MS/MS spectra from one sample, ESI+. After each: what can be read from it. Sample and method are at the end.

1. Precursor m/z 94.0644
strong (>30%): 94.065 [C6H8N+ precursor]
medium (5-30%): 51.024 [C4H3+ loss of C2H5N] 53.038 [C4H5+ loss of C2H3N]
weak (<5%): 79.039 65.039 [C5H5+ loss of CH3N] 77.037 78.033 [C5H4N+ loss of CH4]
Which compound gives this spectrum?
Composition C6H8N+; not identified further. Estimated probability 1.00. tR 14.3 min.

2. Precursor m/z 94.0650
strong (>30%): 94.065 [C6H8N+ precursor]
medium (5-30%): 53.039 [C4H5+ loss of C2H3N] 78.033 [C5H4N+ loss of CH4] 78.036
weak (<5%): 52.030 67.054 [C5H7+ loss of HCN]
What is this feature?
Composition C6H8N+; not identified further. Class: Pyridines and derivatives. Estimated probability 0.98. tR 14.5 min.

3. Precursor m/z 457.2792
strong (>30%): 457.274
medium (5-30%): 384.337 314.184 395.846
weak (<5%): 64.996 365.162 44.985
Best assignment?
Unassigned. tR 14.6 min.

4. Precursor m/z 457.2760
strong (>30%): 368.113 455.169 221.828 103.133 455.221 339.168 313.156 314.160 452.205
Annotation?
Not annotated. tR 14.6 min.

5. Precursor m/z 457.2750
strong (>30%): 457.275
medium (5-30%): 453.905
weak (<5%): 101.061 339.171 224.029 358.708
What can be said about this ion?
Unassigned. tR 14.6 min.

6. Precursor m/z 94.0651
strong (>30%): 94.065 [C6H8N+ precursor]
medium (5-30%): 53.038 [C4H5+ loss of C2H3N] 67.054 [C5H7+ loss of HCN]
weak (<5%): 79.036 52.029 82.014 87.958
What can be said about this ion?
Composition C6H8N+; not identified further. Estimated probability 0.97. tR 14.7 min.

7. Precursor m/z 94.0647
strong (>30%): 94.065 [C6H8N+ precursor]
medium (5-30%): 53.038 [C4H5+ loss of C2H3N]
weak (<5%): 54.034 [C3H4N+ loss of C3H4] 67.054 [C5H7+ loss of HCN] 78.035 [C5H4N+ loss of CH4] 44.998
Which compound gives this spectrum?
Composition C6H8N+; not identified further. Estimated probability 1.00. tR 14.9 min.

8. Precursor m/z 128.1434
strong (>30%): 128.143 [C8H18N+ precursor]
medium (5-30%): 58.064 [C3H8N+ loss of C5H10] 55.053 [C4H7+ loss of C4H11N] 60.046 46.065 [C2H8N+ loss of C6H10] 69.070 [C5H9+ loss of C3H9N] 60.041 59.930 126.128 59.060 72.045 98.096 [C6H12N+ loss of C2H6]
weak (<5%): 87.087 84.080 [C5H10N+ loss of C3H8] 93.957 125.945 67.053 [C5H7+ loss of C3H11N] 111.101 100.110 91.054 57.935 100.076 59.052 86.097 [C5H12N+ loss of C3H6] 70.064 [C4H8N+ loss of C4H10] 83.058 83.085 [C6H11+ loss of C2H7N]
Annotation?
Likely formula C8H17N ([M+H]+, ion C8H18N+). Estimated probability 0.92. tR 14.9 min.

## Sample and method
Species: Dictyotales
MS platform: UHPLC-ESI-MS qTof
Preparation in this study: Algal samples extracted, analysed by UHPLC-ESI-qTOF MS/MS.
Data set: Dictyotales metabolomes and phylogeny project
